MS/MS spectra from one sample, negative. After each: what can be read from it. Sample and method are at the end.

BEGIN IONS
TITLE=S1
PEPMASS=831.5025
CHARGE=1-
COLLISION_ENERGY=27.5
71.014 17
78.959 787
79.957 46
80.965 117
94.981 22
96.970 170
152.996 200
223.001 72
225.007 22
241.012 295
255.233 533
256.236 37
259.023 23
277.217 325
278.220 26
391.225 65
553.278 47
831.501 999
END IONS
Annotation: Fragments are those of a phosphatidylinositol. Mass fits PI 16:0_18:3, C43H77O13P, as [M-H]-.
Fragment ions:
  78.959 O3P-
  96.970 H2O4P-
  152.996 C3H6O5P-
  223.001 C6H8O7P-
  241.012 C6H10O8P-
  255.233 C16H31O2-
  277.217 C18H29O2-
  391.225 C19H36O6P-
  553.278 C25H46O11P-
  831.501 precursor

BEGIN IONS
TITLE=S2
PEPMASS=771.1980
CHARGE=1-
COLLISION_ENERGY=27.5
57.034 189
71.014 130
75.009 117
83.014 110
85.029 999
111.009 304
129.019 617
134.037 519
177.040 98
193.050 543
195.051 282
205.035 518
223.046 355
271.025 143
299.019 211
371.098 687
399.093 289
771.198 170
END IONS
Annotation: Ion formula C33H39O21-; adduct and structure open. Estimated probability 0.98.
Fragment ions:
  57.034 C3H5O-
  71.014 C3H3O2-
  75.009 C2H3O3-
  83.014 C4H3O2-
  85.029 C4H5O2-
  111.009 C5H3O3-
  129.019 C5H5O4-
  134.037 C8H6O2-•
  177.040 C6H9O6-
  193.050 C10H9O4-
  195.051 C6H11O7-
  205.035 C7H9O7-
  223.046 C7H11O8-
  371.098 C16H19O10-
  399.093 C17H19O11-
  771.198 precursor

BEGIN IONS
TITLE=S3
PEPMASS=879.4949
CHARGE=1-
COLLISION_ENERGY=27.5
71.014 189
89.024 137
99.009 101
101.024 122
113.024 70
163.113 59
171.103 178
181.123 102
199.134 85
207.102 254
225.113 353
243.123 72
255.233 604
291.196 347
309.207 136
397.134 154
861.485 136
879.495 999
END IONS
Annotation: Ion C43H75O18-, likely [M-H]- of C43H76O18; structure open. Estimated probability 0.90.
Fragment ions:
  71.014 C3H3O2-
  89.024 C3H5O3-
  99.009 C4H3O3-
  101.024 C4H5O3-
  113.024 C5H5O3-
  163.113 C11H15O-
  171.103 C9H15O3-
  181.123 C11H17O2-
  199.134 C11H19O3-
  207.102 C12H15O3-
  225.113 C12H17O4-
  255.233 C16H31O2-
  291.196 C18H27O3-
  309.207 C18H29O4-
  397.134 C15H25O12-
  861.485 C43H73O17- (loss of H2O)
  879.495 precursor

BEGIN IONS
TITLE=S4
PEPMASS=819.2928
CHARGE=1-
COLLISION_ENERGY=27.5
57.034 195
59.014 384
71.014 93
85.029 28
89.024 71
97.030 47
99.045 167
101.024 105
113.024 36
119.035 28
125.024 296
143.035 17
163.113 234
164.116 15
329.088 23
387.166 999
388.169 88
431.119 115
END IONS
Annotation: Ion formula C36H51O21-; adduct and structure open. Estimated probability 0.93.
Fragment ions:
  57.034 C3H5O-
  59.014 C2H3O2-
  71.014 C3H3O2-
  89.024 C3H5O3-
  97.030 C5H5O2-
  99.045 C5H7O2-
  101.024 C4H5O3-
  125.024 C6H5O3-
  163.113 C11H15O-
  387.166 C18H27O9-
  431.119 C18H23O12-

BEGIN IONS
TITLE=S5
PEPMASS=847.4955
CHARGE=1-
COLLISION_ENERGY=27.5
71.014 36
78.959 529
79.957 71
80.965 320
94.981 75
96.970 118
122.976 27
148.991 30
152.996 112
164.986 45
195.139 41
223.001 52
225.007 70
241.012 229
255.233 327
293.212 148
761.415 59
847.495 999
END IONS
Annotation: Lipid PI 34:3;O (C43H77O14P, [M-H]-); chains and positions are not fixed. Estimated probability 0.95.
Fragment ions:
  71.014 C3H3O2-
  78.959 O3P-
  96.970 H2O4P-
  152.996 C3H6O5P-
  195.139 C12H19O2-
  223.001 C6H8O7P-
  241.012 C6H10O8P-
  255.233 C16H31O2-
  293.212 C18H29O3-
  847.495 precursor

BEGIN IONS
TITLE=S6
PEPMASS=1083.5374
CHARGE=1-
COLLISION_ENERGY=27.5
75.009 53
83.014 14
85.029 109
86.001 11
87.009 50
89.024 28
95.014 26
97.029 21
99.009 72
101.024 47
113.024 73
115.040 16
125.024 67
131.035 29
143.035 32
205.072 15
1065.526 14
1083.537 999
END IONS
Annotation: Ion C54H83O22-, likely [M-H]- of C54H84O22; structure open. Estimated probability 0.94.
Fragment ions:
  75.009 C2H3O3-
  83.014 C4H3O2-
  85.029 C4H5O2-
  87.009 C3H3O3-
  89.024 C3H5O3-
  95.014 C5H3O2-
  97.029 C5H5O2-
  99.009 C4H3O3-
  101.024 C4H5O3-
  113.024 C5H5O3-
  115.040 C5H7O3-
  125.024 C6H5O3-
  131.035 C5H7O4-
  143.035 C6H7O4-
  205.072 C8H13O6-
  1065.526 C54H81O21- (loss of H2O)
  1083.537 precursor

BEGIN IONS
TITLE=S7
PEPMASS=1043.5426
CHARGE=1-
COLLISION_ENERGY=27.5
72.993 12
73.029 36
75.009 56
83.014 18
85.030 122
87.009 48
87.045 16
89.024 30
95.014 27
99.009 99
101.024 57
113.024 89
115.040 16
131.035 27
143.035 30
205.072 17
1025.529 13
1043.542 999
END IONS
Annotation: Ion C52H83O21-, likely [M-H]- of C52H84O21; structure open. Estimated probability 0.98.
Fragment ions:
  72.993 C2HO3-
  73.029 C3H5O2-
  75.009 C2H3O3-
  83.014 C4H3O2-
  85.030 C4H5O2-
  87.009 C3H3O3-
  87.045 C4H7O2-
  89.024 C3H5O3-
  95.014 C5H3O2-
  99.009 C4H3O3-
  101.024 C4H5O3-
  113.024 C5H5O3-
  115.040 C5H7O3-
  131.035 C5H7O4-
  143.035 C6H7O4-
  205.072 C8H13O6-
  1043.542 precursor

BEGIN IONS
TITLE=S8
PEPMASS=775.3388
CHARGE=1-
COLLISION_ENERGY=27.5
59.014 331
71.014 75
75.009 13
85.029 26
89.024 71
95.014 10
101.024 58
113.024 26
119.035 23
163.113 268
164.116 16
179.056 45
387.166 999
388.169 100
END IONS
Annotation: Ion formula C36H55O18-; adduct and structure open. Estimated probability 0.95.
Fragment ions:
  59.014 C2H3O2-
  71.014 C3H3O2-
  89.024 C3H5O3-
  101.024 C4H5O3-
  163.113 C11H15O-
  179.056 C6H11O6-
  387.166 C18H27O9-

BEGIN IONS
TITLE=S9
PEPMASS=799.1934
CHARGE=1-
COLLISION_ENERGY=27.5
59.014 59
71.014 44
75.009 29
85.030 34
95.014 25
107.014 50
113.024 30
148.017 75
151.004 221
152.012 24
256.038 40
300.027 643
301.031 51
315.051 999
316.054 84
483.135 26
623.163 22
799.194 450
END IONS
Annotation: Ion C34H39O22-, likely [M-H]- of C34H40O22; structure open. Estimated probability 0.99.
Fragment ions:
  59.014 C2H3O2-
  71.014 C3H3O2-
  300.027 C15H8O7-•
  315.051 C16H11O7-
  799.194 precursor

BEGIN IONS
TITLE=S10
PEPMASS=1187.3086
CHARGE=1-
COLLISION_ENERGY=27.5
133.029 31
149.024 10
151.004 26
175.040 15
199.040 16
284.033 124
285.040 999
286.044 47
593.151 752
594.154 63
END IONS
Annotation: Ion formula C54H59O30-; adduct and structure open. Estimated probability 1.00.
Fragment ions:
  284.033 C15H8O6-•
  285.040 C15H9O6-

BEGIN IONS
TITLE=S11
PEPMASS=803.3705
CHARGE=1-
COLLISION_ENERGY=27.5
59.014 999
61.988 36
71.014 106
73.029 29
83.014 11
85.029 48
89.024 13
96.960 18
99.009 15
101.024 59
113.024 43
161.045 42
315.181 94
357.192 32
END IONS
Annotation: Ion formula C38H59O18-; adduct and structure open. Estimated probability 0.99.
Fragment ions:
  59.014 C2H3O2-
  71.014 C3H3O2-
  85.029 C4H5O2-
  101.024 C4H5O3-
  113.024 C5H5O3-
  161.045 C6H9O5-
  315.181 C16H27O6-

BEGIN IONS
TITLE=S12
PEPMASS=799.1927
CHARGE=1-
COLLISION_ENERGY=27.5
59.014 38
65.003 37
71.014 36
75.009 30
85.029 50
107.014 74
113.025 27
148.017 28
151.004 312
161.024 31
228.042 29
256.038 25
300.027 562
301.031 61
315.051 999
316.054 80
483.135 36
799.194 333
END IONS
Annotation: Ion C34H39O22-, likely [M-H]- of C34H40O22; structure open. Estimated probability 0.99.
Fragment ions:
  85.029 C4H5O2-
  300.027 C15H8O7-•
  315.051 C16H11O7-
  799.194 precursor

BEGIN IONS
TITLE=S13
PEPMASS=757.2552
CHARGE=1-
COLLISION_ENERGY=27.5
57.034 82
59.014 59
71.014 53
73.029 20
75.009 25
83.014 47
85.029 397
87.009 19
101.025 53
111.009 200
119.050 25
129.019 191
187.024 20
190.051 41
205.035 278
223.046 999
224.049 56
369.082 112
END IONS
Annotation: Ion formula C34H45O19-; adduct and structure open. Estimated probability 0.97.
Fragment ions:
  57.034 C3H5O-
  59.014 C2H3O2-
  71.014 C3H3O2-
  83.014 C4H3O2-
  85.029 C4H5O2-
  101.025 C4H5O3-
  111.009 C5H3O3-
  129.019 C5H5O4-
  205.035 C7H9O7-
  223.046 C7H11O8-
  369.082 C16H17O10-

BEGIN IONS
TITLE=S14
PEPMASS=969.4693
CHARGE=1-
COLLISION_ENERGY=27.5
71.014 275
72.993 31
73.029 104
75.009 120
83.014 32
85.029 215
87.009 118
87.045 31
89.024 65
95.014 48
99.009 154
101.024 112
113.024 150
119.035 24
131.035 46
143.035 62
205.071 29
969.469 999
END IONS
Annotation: Ion C48H73O20-, likely [M-H]- of C48H74O20; structure open. Likely class: Prenol lipids. Estimated probability 0.99.
Fragment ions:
  71.014 C3H3O2-
  72.993 C2HO3-
  73.029 C3H5O2-
  75.009 C2H3O3-
  83.014 C4H3O2-
  85.029 C4H5O2-
  87.009 C3H3O3-
  87.045 C4H7O2-
  89.024 C3H5O3-
  95.014 C5H3O2-
  99.009 C4H3O3-
  101.024 C4H5O3-
  113.024 C5H5O3-
  119.035 C4H7O4-
  131.035 C5H7O4-
  143.035 C6H7O4-
  205.071 C8H13O6-
  969.469 precursor

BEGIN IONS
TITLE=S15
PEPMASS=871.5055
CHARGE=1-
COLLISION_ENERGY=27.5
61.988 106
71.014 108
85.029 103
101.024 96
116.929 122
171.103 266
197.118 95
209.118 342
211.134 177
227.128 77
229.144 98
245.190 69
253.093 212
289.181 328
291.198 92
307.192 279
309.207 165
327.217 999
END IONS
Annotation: Ion formula C45H75O16-; adduct and structure open. Estimated probability 0.93.
Fragment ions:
  71.014 C3H3O2-
  85.029 C4H5O2-
  101.024 C4H5O3-
  171.103 C9H15O3-
  209.118 C12H17O3-
  211.134 C12H19O3-
  229.144 C12H21O4-
  253.093 C9H17O8-
  289.181 C18H25O3-
  291.198 C18H27O3-
  307.192 C18H27O4-
  309.207 C18H29O4-
  327.217 C18H31O5-

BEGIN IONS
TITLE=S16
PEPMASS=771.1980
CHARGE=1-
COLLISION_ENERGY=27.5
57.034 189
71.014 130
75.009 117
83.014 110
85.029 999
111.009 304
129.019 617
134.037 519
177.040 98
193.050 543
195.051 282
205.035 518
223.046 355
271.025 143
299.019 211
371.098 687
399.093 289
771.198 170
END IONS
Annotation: Ion formula C33H39O21-; adduct and structure open. Estimated probability 0.98.
Fragment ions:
  57.034 C3H5O-
  71.014 C3H3O2-
  75.009 C2H3O3-
  83.014 C4H3O2-
  85.029 C4H5O2-
  111.009 C5H3O3-
  129.019 C5H5O4-
  134.037 C8H6O2-•
  177.040 C6H9O6-
  193.050 C10H9O4-
  195.051 C6H11O7-
  205.035 C7H9O7-
  223.046 C7H11O8-
  371.098 C16H19O10-
  399.093 C17H19O11-
  771.198 precursor

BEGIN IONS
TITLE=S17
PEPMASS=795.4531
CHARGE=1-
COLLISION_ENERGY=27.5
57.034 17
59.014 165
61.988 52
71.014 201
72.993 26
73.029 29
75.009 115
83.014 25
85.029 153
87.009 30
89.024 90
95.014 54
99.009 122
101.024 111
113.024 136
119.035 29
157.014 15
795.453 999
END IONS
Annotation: Ion formula C42H67O14-; adduct and structure open. Likely class: Prenol lipids. Estimated probability 1.00.
Fragment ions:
  57.034 C3H5O-
  59.014 C2H3O2-
  71.014 C3H3O2-
  72.993 C2HO3-
  73.029 C3H5O2-
  75.009 C2H3O3-
  83.014 C4H3O2-
  85.029 C4H5O2-
  87.009 C3H3O3-
  89.024 C3H5O3-
  95.014 C5H3O2-
  99.009 C4H3O3-
  101.024 C4H5O3-
  113.024 C5H5O3-
  119.035 C4H7O4-
  157.014 C6H5O5-
  795.453 precursor

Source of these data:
Organism listed for the study: Robinia pseudoacacia
Mass spectrometer: Q Exactive
Data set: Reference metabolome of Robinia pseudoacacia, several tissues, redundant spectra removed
